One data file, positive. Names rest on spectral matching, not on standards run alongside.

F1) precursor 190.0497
{"mass_to_charge": [89.039,101.039,116.050,144.045], "height": [100,9,93,23], "ion": ["C7H5+","C8H5+ (loss of C2H3NO3)","C8H6N+ (loss of C2H2O3)","C9H6NO+ (loss of CH2O2)"]}
Putatively Kynurenic acid (C10H7NO3, [M+H]+): O=C(O)c1cc(=O)c2ccccc2[nH]1. (Quinolines and derivatives). RT 0.9 min.

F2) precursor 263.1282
{"mass_to_charge": [73.028,101.023,119.085,142.077,143.086,145.100,147.080,161.096,163.111,171.080,171.116,173.096,175.111,189.090,199.111,217.122,219.101,219.139,227.107,245.117,246.119,263.128], "height": [3,4,6,3,12,22,7,25,3,78,11,5,4,27,8,12,13,15,3,28,4,100], "ion": ["C3H5O2+","C4H5O3+","C9H11+","","C11H11+","C11H13+","C10H11O+","C11H13O+","C11H15O+","C12H11O+ (loss of C3H8O3)","C13H15+ (loss of C2H4O4)","C12H13O+ (loss of C3H6O3)","C12H15O+ (loss of C3H4O3)","C12H13O2+ (loss of C3H6O2)","C14H15O+ (loss of CH2O2 + H2O)","C14H17O2+ (loss of CH2O2)","C13H15O3+ (loss of C2H4O)","","C15H15O2+ (loss of 2 H2O)","C15H17O3+ (loss of H2O)","","C15H19O4+ precursor"]}
Ion formula C15H19O4+; adduct and structure open. RT 0.9 min.

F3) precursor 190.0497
{"mass_to_charge": [63.024,89.038,101.039,116.049,144.044], "height": [4,100,6,70,24], "ion": ["C5H3+","C7H5+","C8H5+ (loss of C2H3NO3)","C8H6N+ (loss of C2H2O3)","C9H6NO+ (loss of CH2O2)"]}
Neutral formula C10H7NO3 ([M+H]+); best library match Kynurenic acid, SMILES O=C(O)c1cc(=O)c2ccccc2[nH]1. RT 0.9 min.

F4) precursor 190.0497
{"mass_to_charge": [63.023,89.038,116.049,144.044], "height": [4,100,63,19], "ion": ["C5H3+","C7H5+","C8H6N+ (loss of C2H2O3)","C9H6NO+ (loss of CH2O2)"]}
Kynurenic acid, C10H7NO3, [M+H]+, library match (level 2). SMILES c1ccc2c(=O)cc(C(=O)O)[nH]c2c1. RT 1.0 min.

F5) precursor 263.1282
{"mass_to_charge": [43.018,73.027,83.049,104.061,106.072,110.072,123.080,128.060,128.998,130.076,131.048,131.087,133.101,135.012,135.043,135.081,142.080,143.085,145.063,145.100,157.099,161.096,163.075,171.081,171.115,171.143,180.955,181.006,187.006,189.093,189.126,190.129,199.109,219.102,221.081,229.964], "height": [13,6,6,18,18,10,9,7,12,6,14,25,100,6,6,9,10,33,9,26,28,46,22,70,42,6,13,9,13,33,6,5,14,26,11,14], "ion": ["C2H3O+","","C5H7O+","","","","C8H11O+","","","","C9H7O+","","C10H13+","","","","","C11H11+","","C11H13+","","C11H13O+","C10H11O2+","C12H11O+ (loss of C3H8O3)","","","","","","","C13H17O+ (loss of C2H2O3)","","","C13H15O3+ (loss of C2H4O)","C12H13O4+ (loss of C3H6)",""]}
Ion formula C15H19O4+; adduct and structure open. RT 1.0 min.
Chance of each structure for C15H18O4 [M+H]+: Austricine, CC1=CC(=O)C2=C(C)CC(O)C3C(C)C(=O)OC3C12 0.21 | CC1=C2C(=O)C=C(CO)C2C2OC(=O)C(C)C2CC1 0.08 | CC1=CC(=O)C2=C(C)C(O)CC3C(C)C(=O)OC3C12 0.04 | other 0.67

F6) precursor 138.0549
{"mass_to_charge": [40.029,52.018,52.030,52.051,52.064,53.038,55.933,61.007,64.978,67.041,77.039,78.033,79.041,95.035,120.080], "height": [8,84,100,7,4,18,17,9,6,10,11,99,80,7,8], "ion": ["","C3H2N+ (loss of C4H6O2)","","","","C4H5+ (loss of C3H3NO2)","","","","","C6H5+ (loss of CH3NO2)","C5H4N+ (loss of C2H4O2)","C5H5N+•","",""]}
Ion formula C7H8NO2+; adduct and structure open. RT 1.0 min.
Chance of each structure: Methyl nicotinate, COC(=O)c1cccnc1 as [M+H]+ 0.19 | methyl pyridin-1-ium-1-carboxylate, COC(=O)[n+]1ccccc1 as [M]+ 0.05 | methyl 1H-pyridine-2-carboxylate, COC(=O)C1=CC=C=CN1 as [M+H]+ 0.04 | other 0.72

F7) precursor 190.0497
{"mass_to_charge": [89.038,90.033,116.049,126.034,144.044], "height": [100,5,65,5,21], "ion": ["C7H5+","C6H4N+","C8H6N+ (loss of C2H2O3)","","C9H6NO+ (loss of CH2O2)"]}
Kynurenic acid, C10H7NO3, [M+H]+, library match (level 2). SMILES O=C(O)c1cc(=O)c2ccccc2[nH]1. RT 1.0 min.

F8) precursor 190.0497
{"mass_to_charge": [63.023,89.039,116.049,144.044], "height": [6,100,78,28], "ion": ["C5H3+","C7H5+","C8H6N+ (loss of C2H2O3)","C9H6NO+ (loss of CH2O2)"]}
Neutral formula C10H7NO3 ([M+H]+); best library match Kynurenic acid, SMILES c1cccc2c(=O)cc(C(=O)O)[nH]c12. RT 1.0 min.

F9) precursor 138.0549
{"mass_to_charge": [53.038,55.933,78.033,79.041,81.936,106.028,108.043,108.052,109.052,124.039,138.054], "height": [4,6,100,22,5,7,8,6,7,7,94], "ion": ["C4H5+ (loss of C3H3NO2)","","C5H4N+ from *c1cccnc1","C5H5N+•","","C6H4NO+ (loss of CH4O)","","","","C6H6NO2+ (loss of CH2)","C7H8NO2+ precursor"]}
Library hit: Methyl nicotinate; C7H7NO2; [M+H]+; c1ncccc1C(=O)OC. Compound class: Organoheterocyclic compounds > Pyridines and derivatives. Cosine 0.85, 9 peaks. RT 1.0 min.

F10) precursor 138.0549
{"mass_to_charge": [42.034,50.014,51.022,52.018,52.030,53.037,55.933,56.049,56.964,77.038,78.033,79.041,80.049,93.056,108.043], "height": [5,11,11,12,45,5,13,8,10,8,100,49,11,5,15], "ion": ["C2H4N+ (loss of C5H4O2)","C4H2+•","C4H3+ (loss of C3H5NO2)","C3H2N+ (loss of C4H6O2)","","","","C3H6N+ (loss of C4H2O2)","","C6H5+ (loss of CH3NO2)","C5H4N+ (loss of C2H4O2)","C5H5N+•","C5H6N+ (loss of C2H2O2)","","C6H6NO+ (loss of CH2O)"]}
Ion formula C7H8NO2+; adduct and structure open. RT 1.0 min.
Chance of each structure: Methyl nicotinate, COC(=O)c1cccnc1 as [M+H]+ 0.19 | methyl pyridin-1-ium-1-carboxylate, COC(=O)[n+]1ccccc1 as [M]+ 0.05 | methyl 1H-pyridine-2-carboxylate, COC(=O)C1=CC=C=CN1 as [M+H]+ 0.04 | other 0.72

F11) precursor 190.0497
{"mass_to_charge": [63.022,89.038,90.034,116.049,144.044], "height": [6,100,6,85,27], "ion": ["C5H3+","C7H5+","C6H4N+","C8H6N+ (loss of C2H2O3)","C9H6NO+ (loss of CH2O2)"]}
Level 2: Kynurenic acid | C10H7NO3 | [M+H]+ | O=C(O)c1cc(=O)c2ccccc2[nH]1. RT 1.1 min.

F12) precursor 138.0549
{"mass_to_charge": [42.032,51.023,52.018,52.030,54.033,55.934,64.977,78.033,79.041,80.048,93.056,106.026,108.051], "height": [8,16,35,100,6,36,22,69,66,7,4,8,4], "ion": ["","C4H3+ (loss of C3H5NO2)","C3H2N+ (loss of C4H6O2)","","","","","C5H4N+ (loss of C2H4O2)","C5H5N+•","","","",""]}
Ion formula C7H8NO2+; adduct and structure open. RT 1.1 min.
Chance of each structure: Methyl nicotinate, COC(=O)c1cccnc1 as [M+H]+ 0.19 | methyl pyridin-1-ium-1-carboxylate, COC(=O)[n+]1ccccc1 as [M]+ 0.05 | methyl 1H-pyridine-2-carboxylate, COC(=O)C1=CC=C=CN1 as [M+H]+ 0.04 | other 0.72

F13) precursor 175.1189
{"mass_to_charge": [55.053,60.055,68.970,70.065,72.080,91.053,112.086,116.070,130.097,133.929,157.108,175.119], "height": [6,96,10,75,18,9,7,37,22,5,6,100], "ion": ["","","","C4H8N+","C4H10N+","","C5H10N3+ (loss of CH5NO2)","C5H10NO2+ from *CCCC(N)C(=O)O","C5H12N3O+ (loss of CH3NO)","","","C6H15N4O2+ precursor"]}
Putatively Arginine (C6H14N4O2, [M+H]+): N=C(N)NCCCC(N)C(=O)O. Compound class: Carboxylic acids and derivatives. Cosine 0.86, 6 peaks. RT 1.1 min.

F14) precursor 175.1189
{"mass_to_charge": [56.935,56.964,58.065,60.957,65.039,70.065,74.934,91.054], "height": [4,15,6,6,12,100,4,7], "ion": ["","","C3H8N+","","","C4H8N+","",""]}
C6H15N4O2+; most likely C6H14N4O2 as [M+H]+. No structure assigned. Class: Carboxylic acids and derivatives. RT 1.1 min.
Chance of each structure for C6H14N4O2 [M+H]+: Arginine, NC(N)=NCCCC(N)C(=O)O 0.17 | other 0.83

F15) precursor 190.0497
{"mass_to_charge": [63.023,89.039,90.035,101.039,116.050,144.045], "height": [4,100,5,5,88,26], "ion": ["C5H3+","C7H5+","C6H4N+","C8H5+ (loss of C2H3NO3)","C8H6N+ (loss of C2H2O3)","C9H6NO+ (loss of CH2O2)"]}
Putatively Kynurenic acid (C10H7NO3, [M+H]+): O=C(O)c1cc(=O)c2ccccc2[nH]1. Class: Organoheterocyclic compounds / Quinolines and derivatives. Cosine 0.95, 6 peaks. RT 1.1 min.

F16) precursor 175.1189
{"mass_to_charge": [60.056,70.065,98.975,116.070,117.140,130.098,133.926,157.108,158.092,175.120], "height": [62,76,18,42,3,6,3,10,19,100], "ion": ["","C4H8N+","","C5H10NO2+ from *CCCC(N)C(=O)O","","C5H12N3O+ (loss of CH3NO)","","","C6H12N3O2+ (loss of NH3)","C6H15N4O2+ precursor"]}
Putatively Arginine (C6H14N4O2, [M+H]+): NC(CCCNC(=N)N)C(=O)O. Compound class: Organic acids and derivatives / Carboxylic acids and derivatives. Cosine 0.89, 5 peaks. RT 1.1 min.

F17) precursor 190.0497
{"mass_to_charge": [63.022,89.038,89.085,116.049,144.044], "height": [7,100,4,88,28], "ion": ["C5H3+","C7H5+","","C8H6N+ (loss of C2H2O3)","C9H6NO+ (loss of CH2O2)"]}
[M+H]+, C10H7NO3, O=C(O)c1cc(=O)c2ccccc2[nH]1, Kynurenic acid [level 2]. RT 1.2 min.

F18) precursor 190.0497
{"mass_to_charge": [63.023,89.039,116.050,144.045], "height": [6,100,81,20], "ion": ["C5H3+","C7H5+","C8H6N+ (loss of C2H2O3)","C9H6NO+ (loss of CH2O2)"]}
Putatively Kynurenic acid (C10H7NO3, [M+H]+): O=C(O)c1cc(=O)c2ccccc2[nH]1. RT 1.3 min.

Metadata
Species: Thapsia garganica
Preparation in this study: Tissues snap frozen, stored at -20C, extracted and analysed by LC-MS on an Agilent 6545 Q-TOF.
Study: Thapsia Chemical Defense
Accession: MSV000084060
